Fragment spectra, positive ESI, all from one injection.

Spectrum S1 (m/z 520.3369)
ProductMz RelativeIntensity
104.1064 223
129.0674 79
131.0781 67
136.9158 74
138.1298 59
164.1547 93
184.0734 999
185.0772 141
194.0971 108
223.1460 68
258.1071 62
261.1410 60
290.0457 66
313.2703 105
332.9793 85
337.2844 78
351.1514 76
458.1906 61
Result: Level 3: LPC 18:2 | C26H50NO7P | [M+H]+. The chain is known only by its carbons and double bonds. Observed at 5.9 min.
Peaks: 104.1064 C5H14NO+; 184.0734 C5H15NO4P+; 194.0971 C14H12N+; 223.1460 C10H24O3P+; 337.2844 C18H42O3P+

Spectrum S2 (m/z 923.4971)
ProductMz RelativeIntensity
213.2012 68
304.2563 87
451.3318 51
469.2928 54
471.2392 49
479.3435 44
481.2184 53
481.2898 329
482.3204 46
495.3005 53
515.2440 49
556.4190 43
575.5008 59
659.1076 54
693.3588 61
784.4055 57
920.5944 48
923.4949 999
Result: Not annotated. Observed at 7.4 min.

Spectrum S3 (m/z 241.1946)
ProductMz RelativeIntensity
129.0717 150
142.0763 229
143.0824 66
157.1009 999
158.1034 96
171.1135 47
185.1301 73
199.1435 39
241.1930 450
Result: The ion is C18H25+. May be an in-source fragment. Observed at 6.7 min.
Peaks: 157.1009 C12H13+ (C6H12 lost); 241.1930 C18H25+ (precursor)

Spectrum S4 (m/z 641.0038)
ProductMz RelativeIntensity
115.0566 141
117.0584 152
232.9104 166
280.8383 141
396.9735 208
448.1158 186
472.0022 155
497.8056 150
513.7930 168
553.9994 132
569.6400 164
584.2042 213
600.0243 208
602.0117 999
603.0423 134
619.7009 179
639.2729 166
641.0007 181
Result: No confident match or formula. Observed at 4.3 min.

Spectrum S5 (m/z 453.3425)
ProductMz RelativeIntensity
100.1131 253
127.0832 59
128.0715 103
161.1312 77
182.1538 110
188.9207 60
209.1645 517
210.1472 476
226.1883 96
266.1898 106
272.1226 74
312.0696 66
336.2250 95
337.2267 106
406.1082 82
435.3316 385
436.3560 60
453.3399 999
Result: The ion is C24H45N4O4+. Class: Lactams. Observed at 3.2 min.
Peaks: 100.1131 C6H14N+; 128.0715 C6H10NO2+; 182.1538 C11H20NO+; 209.1645 C12H21N2O+; 210.1472 C10H18N4O+•; 266.1898 C16H26O3+•; 337.2267 C19H31NO4+•; 435.3316 C24H43N4O3+ (H2O lost); 453.3399 C24H45N4O4+ (precursor)

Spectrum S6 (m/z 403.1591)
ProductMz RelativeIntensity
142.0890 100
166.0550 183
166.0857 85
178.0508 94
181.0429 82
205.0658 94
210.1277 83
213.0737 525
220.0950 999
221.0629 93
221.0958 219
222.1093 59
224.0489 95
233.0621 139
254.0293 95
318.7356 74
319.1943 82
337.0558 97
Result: Best formula C20H23FN4O2S as [M+H]+; not identified further. Observed at 2.7 min.
Peaks: 166.0857 C9H12NO2+; 220.0950 C10H12N4O2+•; 221.0629 C12H13O2S+; 224.0489 C9H10N3O2S+; 233.0621 C13H13O2S+

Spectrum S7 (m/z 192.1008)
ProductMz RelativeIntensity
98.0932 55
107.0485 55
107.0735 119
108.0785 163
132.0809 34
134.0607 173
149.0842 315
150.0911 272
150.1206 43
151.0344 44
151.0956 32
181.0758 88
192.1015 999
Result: The ion is C11H14NO2+. Observed at 2.4 min.
Peaks: 107.0485 C7H7O+ (C4H7NO lost); 107.0735 C7H9N+•; 132.0809 C9H10N+ (C2H4O2 lost); 134.0607 C8H8NO+ (C3H6O lost); 149.0842 C9H11NO+•; 150.0911 C9H12NO+ (C2H2O lost); 192.1015 C11H14NO2+ (precursor)

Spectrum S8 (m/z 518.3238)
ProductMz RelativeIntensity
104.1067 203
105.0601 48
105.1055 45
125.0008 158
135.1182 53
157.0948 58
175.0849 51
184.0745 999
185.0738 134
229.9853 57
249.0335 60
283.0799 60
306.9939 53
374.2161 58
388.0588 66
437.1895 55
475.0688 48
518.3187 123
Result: lysophosphatidylcholine; LPC 18:3; C26H48NO7P; [M+H]+. Observed at 5.6 min.
Peaks: 104.1067 C5H14NO+; 125.0008 C2H6O4P+; 135.1182 C10H15+; 518.3187 C26H49NO7P+ (precursor)

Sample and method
Organism or sample type: Trachymyrmex septentrionalis fungus garden (with Leucoagaricus fungus)
Instrument: maXis
Sample metadata: health: healthy; setting: Georgia (colony collection site); material: fungus garden; method: UPLC C18 reversed phase, maXis Q-TOF, ESI positive; extract: dichloromethane-methanol 2:1; latitude and longitude as deposited: 33.08 N, 81.77 W
Project: Fungus-growing T. septentrionalis Gardens Extracts LC-MS/MS
Keywords: Trachymyrmex septentrionalis
